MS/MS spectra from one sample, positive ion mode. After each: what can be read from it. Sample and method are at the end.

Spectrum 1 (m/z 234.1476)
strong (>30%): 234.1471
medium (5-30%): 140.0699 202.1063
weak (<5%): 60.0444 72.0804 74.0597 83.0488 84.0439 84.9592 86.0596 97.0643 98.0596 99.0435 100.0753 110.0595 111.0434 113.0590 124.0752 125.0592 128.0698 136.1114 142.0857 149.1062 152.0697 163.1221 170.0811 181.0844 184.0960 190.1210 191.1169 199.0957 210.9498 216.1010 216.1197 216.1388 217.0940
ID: Ion formula C14H20NO2+; adduct and structure open. Estimated probability 0.97. RT = 1.8 min.
Peak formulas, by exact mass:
- 60.0444 = C2H6NO+
- 72.0804 = C4H10N+
- 74.0597 = C3H8NO+
- 83.0488 = C5H7O+
- 84.0439 = C4H6NO+
- 86.0596 = C4H8NO+
- 97.0643 = C6H9O+
- 98.0596 = C5H8NO+
- 99.0435 = C5H7O2+
- 100.0753 = C5H10NO+
- 110.0595 = C6H8NO+
- 111.0434 = C6H7O2+
- 113.0590 = C6H9O2+
- 124.0752 = C7H10NO+
- 125.0592 = C7H9O2+
- 128.0698 = C6H10NO2+
- 136.1114 = C9H14N+
- 140.0699 = C7H10NO2+
- 142.0857 = C7H12NO2+
- 152.0697 = C8H10NO2+
- 190.1210 = C12H16NO+
- 234.1471 = C14H20NO2+ precursor

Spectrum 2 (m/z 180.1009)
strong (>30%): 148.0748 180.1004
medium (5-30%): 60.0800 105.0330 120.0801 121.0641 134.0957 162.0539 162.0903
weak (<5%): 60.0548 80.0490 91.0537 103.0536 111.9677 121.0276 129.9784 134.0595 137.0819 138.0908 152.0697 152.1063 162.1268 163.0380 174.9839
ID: Ion formula C10H14NO2+; adduct and structure open. Estimated probability 1.00. RT = 1.8 min.
Peak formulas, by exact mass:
- 60.0800 = C3H10N+
- 105.0330 = C7H5O+
- 120.0801 = C8H10N+
- 121.0276 = C7H5O2+
- 121.0641 = C8H9O+
- 134.0957 = C9H12N+
- 148.0748 = C9H10NO+
- 152.0697 = C8H10NO2+
- 162.0903 = C10H12NO+
- 180.1004 = C10H14NO2+ precursor

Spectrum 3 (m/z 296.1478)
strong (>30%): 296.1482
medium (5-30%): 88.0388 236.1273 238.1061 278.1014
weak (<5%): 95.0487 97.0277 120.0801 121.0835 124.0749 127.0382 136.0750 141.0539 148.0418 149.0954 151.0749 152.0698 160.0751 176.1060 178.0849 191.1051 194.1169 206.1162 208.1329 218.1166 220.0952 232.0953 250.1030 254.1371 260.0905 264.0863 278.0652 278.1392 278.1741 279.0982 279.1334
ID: Tentative composition C15H22NO5+. Estimated probability 0.79. RT = 1.8 min.
Peak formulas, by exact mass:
- 88.0388 = C3H6NO2+
- 95.0487 = C6H7O+
- 97.0277 = C5H5O2+
- 120.0801 = C8H10N+
- 124.0749 = C7H10NO+
- 127.0382 = C6H7O3+
- 136.0750 = C8H10NO+
- 141.0539 = C7H9O3+
- 149.0954 = C10H13O+
- 151.0749 = C9H11O2+
- 152.0698 = C8H10NO2+
- 160.0751 = C10H10NO+
- 176.1060 = C11H14NO+
- 178.0849 = C10H12NO2+
- 191.1051 = C12H15O2+
- 194.1169 = C11H16NO2+
- 206.1162 = C12H16NO2+
- 208.1329 = C12H18NO2+
- 218.1166 = C13H16NO2+
- 220.0952 = C12H14NO3+
- 232.0953 = C13H14NO3+
- 236.1273 = C13H18NO3+
- 238.1061 = C12H16NO4+
- 254.1371 = C13H20NO4+
- 296.1482 = C15H22NO5+ precursor

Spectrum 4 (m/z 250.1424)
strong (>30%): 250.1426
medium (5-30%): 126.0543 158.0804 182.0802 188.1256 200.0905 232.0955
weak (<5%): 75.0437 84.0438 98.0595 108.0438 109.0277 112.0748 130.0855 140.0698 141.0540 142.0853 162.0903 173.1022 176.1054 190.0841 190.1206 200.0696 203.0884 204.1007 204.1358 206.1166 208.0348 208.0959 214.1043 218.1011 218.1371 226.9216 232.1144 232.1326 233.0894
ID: Ion formula C14H20NO3+; adduct and structure open. Estimated probability 1.00. RT = 1.8 min.
Peak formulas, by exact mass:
- 75.0437 = C3H7O2+
- 84.0438 = C4H6NO+
- 98.0595 = C5H8NO+
- 108.0438 = C6H6NO+
- 109.0277 = C6H5O2+
- 112.0748 = C6H10NO+
- 126.0543 = C6H8NO2+
- 130.0855 = C6H12NO2+
- 140.0698 = C7H10NO2+
- 141.0540 = C7H9O3+
- 142.0853 = C7H12NO2+
- 158.0804 = C7H12NO3+
- 162.0903 = C10H12NO+
- 176.1054 = C11H14NO+
- 182.0802 = C9H12NO3+
- 190.1206 = C12H16NO+
- 204.1007 = C12H14NO2+
- 206.1166 = C12H16NO2+
- 208.0959 = C11H14NO3+
- 232.1326 = C14H18NO2+
- 250.1426 = C14H20NO3+ precursor

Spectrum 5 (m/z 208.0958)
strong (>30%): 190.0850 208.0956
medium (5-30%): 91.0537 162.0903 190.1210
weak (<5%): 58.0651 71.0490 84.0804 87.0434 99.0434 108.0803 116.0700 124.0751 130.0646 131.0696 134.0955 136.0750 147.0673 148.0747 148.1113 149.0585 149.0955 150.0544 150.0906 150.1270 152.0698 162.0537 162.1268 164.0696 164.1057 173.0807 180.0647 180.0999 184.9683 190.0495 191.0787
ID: C11H14NO3+; most likely C11H13NO3 as [M+H]+. No structure assigned. Estimated probability 0.84. RT = 1.9 min.
Peak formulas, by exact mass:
- 58.0651 = C3H8N+
- 87.0434 = C4H7O2+
- 91.0537 = C7H7+
- 116.0700 = C5H10NO2+
- 124.0751 = C7H10NO+
- 130.0646 = C9H8N+
- 131.0696 = C6H11O3+
- 148.0747 = C9H10NO+
- 149.0585 = C9H9O2+
- 149.0955 = C10H13O+
- 150.0544 = C8H8NO2+
- 150.0906 = C9H12NO+
- 162.0903 = C10H12NO+
- 164.0696 = C9H10NO2+
- 164.1057 = C10H14NO+
- 180.0999 = C10H14NO2+
- 190.0850 = C11H12NO2+
- 208.0956 = C11H14NO3+ precursor

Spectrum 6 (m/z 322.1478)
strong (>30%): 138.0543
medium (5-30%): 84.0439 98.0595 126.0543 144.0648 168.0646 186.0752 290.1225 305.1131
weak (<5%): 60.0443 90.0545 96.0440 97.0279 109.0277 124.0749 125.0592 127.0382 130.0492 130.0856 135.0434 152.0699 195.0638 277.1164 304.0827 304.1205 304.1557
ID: C13H24NO8+; most likely C13H23NO8 as [M+H]+. No structure assigned. Estimated probability 0.97. RT = 2.0 min.
Peak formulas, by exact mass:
- 84.0439 = C4H6NO+
- 98.0595 = C5H8NO+
- 126.0543 = C6H8NO2+
- 138.0543 = C7H8NO2+
- 144.0648 = C6H10NO3+
- 168.0646 = C8H10NO3+
- 186.0752 = C8H12NO4+
- 290.1225 = C12H20NO7+
Chance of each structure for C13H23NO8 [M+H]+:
- COC(=O)C(C)OC1C(O)C(CO)OC(OC)C1NC(C)=O: 30%
- CC(=O)NC1C(OCCCCC(=O)O)OC(CO)C(O)C1O: 3%
- other: 67%

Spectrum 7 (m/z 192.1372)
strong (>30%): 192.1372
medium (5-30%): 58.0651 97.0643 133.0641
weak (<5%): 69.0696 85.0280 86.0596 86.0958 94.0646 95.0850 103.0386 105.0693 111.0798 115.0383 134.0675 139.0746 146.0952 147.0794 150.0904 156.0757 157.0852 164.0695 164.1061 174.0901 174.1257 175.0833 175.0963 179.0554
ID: Ion formula C12H18NO+; adduct and structure open. Estimated probability 0.99. RT = 1.8 min.
Peak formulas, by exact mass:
- 58.0651 = C3H8N+
- 86.0958 = C5H12N+
- 95.0850 = C7H11+
- 97.0643 = C6H9O+
- 105.0693 = C8H9+
- 111.0798 = C7H11O+
- 133.0641 = C9H9O+
- 146.0952 = C10H12N+
- 192.1372 = C12H18NO+ precursor

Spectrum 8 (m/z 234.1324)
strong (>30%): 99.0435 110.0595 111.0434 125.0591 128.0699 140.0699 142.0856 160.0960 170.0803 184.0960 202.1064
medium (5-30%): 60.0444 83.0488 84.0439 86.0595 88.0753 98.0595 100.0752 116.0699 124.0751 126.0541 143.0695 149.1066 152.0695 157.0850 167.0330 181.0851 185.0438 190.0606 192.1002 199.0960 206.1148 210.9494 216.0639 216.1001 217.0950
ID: C10H20NO5+; most likely C10H19NO5 as [M+H]+. No structure assigned. Estimated probability 0.94. RT = 1.9 min.
Peak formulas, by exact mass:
- 60.0444 = C2H6NO+
- 83.0488 = C5H7O+
- 84.0439 = C4H6NO+
- 86.0595 = C4H8NO+
- 88.0753 = C4H10NO+
- 98.0595 = C5H8NO+
- 99.0435 = C5H7O2+
- 100.0752 = C5H10NO+
- 110.0595 = C6H8NO+
- 111.0434 = C6H7O2+
- 116.0699 = C5H10NO2+
- 124.0751 = C7H10NO+
- 125.0591 = C7H9O2+
- 126.0541 = C6H8NO2+
- 128.0699 = C6H10NO2+
- 140.0699 = C7H10NO2+
- 142.0856 = C7H12NO2+
- 143.0695 = C7H11O3+
- 152.0695 = C8H10NO2+
- 157.0850 = C8H13O3+
- 160.0960 = C7H14NO3+
- 170.0803 = C8H12NO3+
- 181.0851 = C10H13O3+
- 184.0960 = C9H14NO3+
- 199.0960 = C10H15O4+
- 202.1064 = C9H16NO4+

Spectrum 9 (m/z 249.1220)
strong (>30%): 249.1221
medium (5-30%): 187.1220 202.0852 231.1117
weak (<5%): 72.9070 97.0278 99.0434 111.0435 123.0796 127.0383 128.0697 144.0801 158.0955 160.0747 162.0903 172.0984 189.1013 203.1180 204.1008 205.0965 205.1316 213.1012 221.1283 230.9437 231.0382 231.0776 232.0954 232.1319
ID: Ion formula C13H17N2O3+; adduct and structure open. Estimated probability 1.00. RT = 1.7 min.
Peak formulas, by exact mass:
- 111.0435 = C6H7O2+
- 128.0697 = C6H10NO2+
- 144.0801 = C10H10N+
- 158.0955 = C11H12N+
- 172.0984 = C11H12N2+•
- 187.1220 = C12H15N2+
- 202.0852 = C12H12NO2+
- 205.0965 = C11H13N2O2+
- 205.1316 = C12H17N2O+
- 213.1012 = C13H13N2O+
- 231.1117 = C13H15N2O2+
- 232.0954 = C13H14NO3+
- 249.1221 = C13H17N2O3+ precursor

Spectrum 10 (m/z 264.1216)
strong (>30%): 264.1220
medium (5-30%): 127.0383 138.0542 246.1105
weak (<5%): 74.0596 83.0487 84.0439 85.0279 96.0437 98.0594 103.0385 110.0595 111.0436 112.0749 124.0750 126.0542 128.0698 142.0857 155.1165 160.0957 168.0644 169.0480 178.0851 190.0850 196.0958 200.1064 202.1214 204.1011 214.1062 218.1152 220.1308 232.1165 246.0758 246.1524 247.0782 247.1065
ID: Ion formula C14H18NO4+; adduct and structure open. Estimated probability 1.00. RT = 1.7 min.
Peak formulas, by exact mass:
- 74.0596 = C3H8NO+
- 83.0487 = C5H7O+
- 84.0439 = C4H6NO+
- 85.0279 = C4H5O2+
- 96.0437 = C5H6NO+
- 98.0594 = C5H8NO+
- 103.0385 = C4H7O3+
- 110.0595 = C6H8NO+
- 111.0436 = C6H7O2+
- 112.0749 = C6H10NO+
- 124.0750 = C7H10NO+
- 126.0542 = C6H8NO2+
- 127.0383 = C6H7O3+
- 128.0698 = C6H10NO2+
- 138.0542 = C7H8NO2+
- 142.0857 = C7H12NO2+
- 160.0957 = C7H14NO3+
- 168.0644 = C8H10NO3+
- 169.0480 = C8H9O4+
- 178.0851 = C10H12NO2+
- 190.0850 = C11H12NO2+
- 196.0958 = C10H14NO3+
- 200.1064 = C13H14NO+
- 202.1214 = C13H16NO+
- 204.1011 = C12H14NO2+
- 214.1062 = C10H16NO4+
- 246.1105 = C14H16NO3+
- 264.1220 = C14H18NO4+ precursor

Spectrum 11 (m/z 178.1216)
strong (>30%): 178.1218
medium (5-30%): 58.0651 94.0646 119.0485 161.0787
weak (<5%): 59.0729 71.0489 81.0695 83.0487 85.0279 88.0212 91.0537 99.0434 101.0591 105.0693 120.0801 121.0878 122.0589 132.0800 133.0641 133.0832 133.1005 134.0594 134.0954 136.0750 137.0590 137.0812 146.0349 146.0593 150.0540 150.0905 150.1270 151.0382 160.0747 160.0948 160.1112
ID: C11H16NO+; most likely C11H15NO as [M+H]+. No structure assigned. Estimated probability 0.94. RT = 2.0 min.
Peak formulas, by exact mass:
- 58.0651 = C3H8N+
- 71.0489 = C4H7O+
- 81.0695 = C6H9+
- 83.0487 = C5H7O+
- 91.0537 = C7H7+
- 94.0646 = C6H8N+
- 105.0693 = C8H9+
- 119.0485 = C8H7O+
- 120.0801 = C8H10N+
- 122.0589 = C7H8NO+
- 132.0800 = C9H10N+
- 133.0641 = C9H9O+
- 133.1005 = C10H13+
- 134.0594 = C8H8NO+
- 134.0954 = C9H12N+
- 136.0750 = C8H10NO+
- 150.0905 = C9H12NO+
- 150.1270 = C10H16N+
- 160.1112 = C11H14N+
- 178.1218 = C11H16NO+ precursor
Chance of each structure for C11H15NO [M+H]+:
- N-(4-propan-2-ylphenyl)acetamide, CC(=O)Nc1ccc(C(C)C)cc1: 29%
- other: 71%

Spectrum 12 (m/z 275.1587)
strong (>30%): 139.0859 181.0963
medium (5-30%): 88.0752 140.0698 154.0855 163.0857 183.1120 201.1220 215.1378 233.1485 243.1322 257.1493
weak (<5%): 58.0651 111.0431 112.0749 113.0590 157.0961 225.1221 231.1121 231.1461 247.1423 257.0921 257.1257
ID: Ion formula C12H23N2O5+; adduct and structure open. Estimated probability 0.95. RT = 1.9 min.
Peak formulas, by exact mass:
- 88.0752 = C4H10NO+
- 139.0859 = C7H11N2O+
- 140.0698 = C7H10NO2+
- 154.0855 = C8H12NO2+
- 163.0857 = C9H11N2O+
- 181.0963 = C9H13N2O2+
- 183.1120 = C9H15N2O2+
- 201.1220 = C9H17N2O3+
- 215.1378 = C10H19N2O3+
- 225.1221 = C11H17N2O3+
- 233.1485 = C10H21N2O4+
- 243.1322 = C11H19N2O4+

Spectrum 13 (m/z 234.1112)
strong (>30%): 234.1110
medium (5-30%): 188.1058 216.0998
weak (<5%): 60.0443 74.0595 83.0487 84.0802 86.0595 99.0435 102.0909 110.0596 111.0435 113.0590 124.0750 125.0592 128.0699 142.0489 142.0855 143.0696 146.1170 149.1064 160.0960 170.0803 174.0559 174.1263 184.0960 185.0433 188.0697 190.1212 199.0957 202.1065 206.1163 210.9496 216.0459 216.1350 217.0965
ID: Ion formula C13H16NO3+; adduct and structure open. Estimated probability 0.99. RT = 2.0 min.
Peak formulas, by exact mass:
- 60.0443 = C2H6NO+
- 74.0595 = C3H8NO+
- 83.0487 = C5H7O+
- 84.0802 = C5H10N+
- 86.0595 = C4H8NO+
- 99.0435 = C5H7O2+
- 102.0909 = C5H12NO+
- 110.0596 = C6H8NO+
- 111.0435 = C6H7O2+
- 113.0590 = C6H9O2+
- 124.0750 = C7H10NO+
- 125.0592 = C7H9O2+
- 128.0699 = C6H10NO2+
- 142.0489 = C6H8NO3+
- 142.0855 = C7H12NO2+
- 143.0696 = C7H11O3+
- 170.0803 = C8H12NO3+
- 184.0960 = C9H14NO3+
- 188.0697 = C11H10NO2+
- 188.1058 = C12H14NO+
- 190.1212 = C12H16NO+
- 206.1163 = C12H16NO2+
- 216.0998 = C13H14NO2+
- 234.1110 = C13H16NO3+ precursor

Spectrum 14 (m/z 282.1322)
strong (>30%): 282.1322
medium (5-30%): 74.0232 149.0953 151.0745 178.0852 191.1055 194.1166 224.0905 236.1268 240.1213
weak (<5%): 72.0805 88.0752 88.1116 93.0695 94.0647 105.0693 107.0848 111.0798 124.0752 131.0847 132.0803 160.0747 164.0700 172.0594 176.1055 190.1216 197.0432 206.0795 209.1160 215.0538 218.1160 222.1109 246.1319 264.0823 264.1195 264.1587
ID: C14H20NO5+; most likely C14H19NO5 as [M+H]+. No structure assigned. Estimated probability 0.94. RT = 1.8 min.
Peak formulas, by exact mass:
- 72.0805 = C4H10N+
- 74.0232 = C2H4NO2+
- 88.0752 = C4H10NO+
- 88.1116 = C5H14N+
- 93.0695 = C7H9+
- 94.0647 = C6H8N+
- 105.0693 = C8H9+
- 107.0848 = C8H11+
- 111.0798 = C7H11O+
- 131.0847 = C10H11+
- 132.0803 = C9H10N+
- 149.0953 = C10H13O+
- 151.0745 = C9H11O2+
- 160.0747 = C10H10NO+
- 164.0700 = C9H10NO2+
- 172.0594 = C7H10NO4+
- 176.1055 = C11H14NO+
- 178.0852 = C10H12NO2+
- 190.1216 = C12H16NO+
- 191.1055 = C12H15O2+
- 194.1166 = C11H16NO2+
- 197.0432 = C9H9O5+
- 206.0795 = C11H12NO3+
- 209.1160 = C12H17O3+
- 218.1160 = C13H16NO2+
- 222.1109 = C12H16NO3+
- 224.0905 = C11H14NO4+
- 236.1268 = C13H18NO3+
- 240.1213 = C12H18NO4+
- 282.1322 = C14H20NO5+ precursor
Chance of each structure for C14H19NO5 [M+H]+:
- CC(=O)C=CC=C(C)C1CNC(C(=O)O)C1CC(=O)O (in silico): 22%
- other: 78%

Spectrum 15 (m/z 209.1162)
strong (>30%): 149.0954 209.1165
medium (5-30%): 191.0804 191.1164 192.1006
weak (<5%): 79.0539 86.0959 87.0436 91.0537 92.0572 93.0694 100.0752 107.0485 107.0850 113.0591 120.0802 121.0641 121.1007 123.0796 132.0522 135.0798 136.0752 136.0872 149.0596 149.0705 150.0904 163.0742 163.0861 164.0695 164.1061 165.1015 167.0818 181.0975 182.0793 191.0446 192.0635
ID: Ion formula C12H17O3+; adduct and structure open. Estimated probability 0.98. RT = 2.0 min.
Peak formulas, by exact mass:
- 87.0436 = C4H7O2+
- 91.0537 = C7H7+
- 93.0694 = C7H9+
- 113.0591 = C6H9O2+
- 121.0641 = C8H9O+
- 135.0798 = C9H11O+
- 149.0596 = C9H9O2+
- 149.0954 = C10H13O+
- 163.0742 = C10H11O2+
- 209.1165 = C12H17O3+ precursor

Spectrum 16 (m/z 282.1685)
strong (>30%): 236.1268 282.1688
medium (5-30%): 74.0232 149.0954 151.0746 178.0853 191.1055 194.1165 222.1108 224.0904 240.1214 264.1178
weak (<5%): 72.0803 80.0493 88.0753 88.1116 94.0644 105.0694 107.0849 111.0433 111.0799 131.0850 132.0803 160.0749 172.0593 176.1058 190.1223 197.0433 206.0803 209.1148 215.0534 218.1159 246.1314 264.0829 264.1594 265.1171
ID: Ion formula C15H24NO4+; adduct and structure open. Estimated probability 1.00. RT = 1.8 min.
Peak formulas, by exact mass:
- 72.0803 = C4H10N+
- 74.0232 = C2H4NO2+
- 80.0493 = C5H6N+
- 88.0753 = C4H10NO+
- 88.1116 = C5H14N+
- 94.0644 = C6H8N+
- 105.0694 = C8H9+
- 107.0849 = C8H11+
- 111.0433 = C6H7O2+
- 111.0799 = C7H11O+
- 131.0850 = C10H11+
- 132.0803 = C9H10N+
- 149.0954 = C10H13O+
- 151.0746 = C9H11O2+
- 172.0593 = C7H10NO4+
- 176.1058 = C11H14NO+
- 178.0853 = C10H12NO2+
- 190.1223 = C12H16NO+
- 191.1055 = C12H15O2+
- 194.1165 = C11H16NO2+
- 218.1159 = C13H16NO2+
- 222.1108 = C12H16NO3+
- 224.0904 = C11H14NO4+
- 236.1268 = C13H18NO3+
- 240.1214 = C12H18NO4+
- 282.1688 = C15H24NO4+ precursor

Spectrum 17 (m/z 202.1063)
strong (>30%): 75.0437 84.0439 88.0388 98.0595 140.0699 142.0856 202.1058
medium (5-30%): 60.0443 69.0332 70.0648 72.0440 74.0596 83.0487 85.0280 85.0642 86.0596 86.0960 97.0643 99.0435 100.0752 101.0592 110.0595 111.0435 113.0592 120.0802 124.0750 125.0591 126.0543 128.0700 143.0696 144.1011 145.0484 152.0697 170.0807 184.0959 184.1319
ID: Ion formula C9H16NO4+; adduct and structure open. Estimated probability 1.00. RT = 1.8 min.
Peak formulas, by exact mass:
- 60.0443 = C2H6NO+
- 69.0332 = C4H5O+
- 70.0648 = C4H8N+
- 72.0440 = C3H6NO+
- 74.0596 = C3H8NO+
- 75.0437 = C3H7O2+
- 83.0487 = C5H7O+
- 84.0439 = C4H6NO+
- 85.0280 = C4H5O2+
- 85.0642 = C5H9O+
- 86.0596 = C4H8NO+
- 86.0960 = C5H12N+
- 88.0388 = C3H6NO2+
- 97.0643 = C6H9O+
- 98.0595 = C5H8NO+
- 99.0435 = C5H7O2+
- 100.0752 = C5H10NO+
- 101.0592 = C5H9O2+
- 110.0595 = C6H8NO+
- 111.0435 = C6H7O2+
- 113.0592 = C6H9O2+
- 120.0802 = C8H10N+
- 124.0750 = C7H10NO+
- 125.0591 = C7H9O2+
- 126.0543 = C6H8NO2+
- 128.0700 = C6H10NO2+
- 140.0699 = C7H10NO2+
- 142.0856 = C7H12NO2+
- 143.0696 = C7H11O3+
- 144.1011 = C7H14NO2+
- 145.0484 = C6H9O4+
- 152.0697 = C8H10NO2+
- 170.0807 = C8H12NO3+
- 184.0959 = C9H14NO3+
- 202.1058 = C9H16NO4+ precursor

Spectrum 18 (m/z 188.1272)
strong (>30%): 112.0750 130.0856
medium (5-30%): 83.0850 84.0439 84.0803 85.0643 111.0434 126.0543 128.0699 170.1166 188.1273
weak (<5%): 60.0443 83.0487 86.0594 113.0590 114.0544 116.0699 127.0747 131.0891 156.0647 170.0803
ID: Ion formula C9H18NO3+; adduct and structure open. Estimated probability 0.99. RT = 1.7 min.
Peak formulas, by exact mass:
- 83.0850 = C6H11+
- 84.0439 = C4H6NO+
- 84.0803 = C5H10N+
- 85.0643 = C5H9O+
- 111.0434 = C6H7O2+
- 112.0750 = C6H10NO+
- 126.0543 = C6H8NO2+
- 128.0699 = C6H10NO2+
- 130.0856 = C6H12NO2+
- 170.1166 = C9H16NO2+
- 188.1273 = C9H18NO3+ precursor

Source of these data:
Listed for the study as a whole: environmental samples, Synechococcus
Acquired on: Q Exactive Plus
Preparation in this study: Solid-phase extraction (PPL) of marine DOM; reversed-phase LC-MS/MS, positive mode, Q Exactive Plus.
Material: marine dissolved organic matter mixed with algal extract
Method: positive mode MS2, Q Exactive Plus
Data set: DOM Inter-Laboratory-LCMS-2021-Lab030
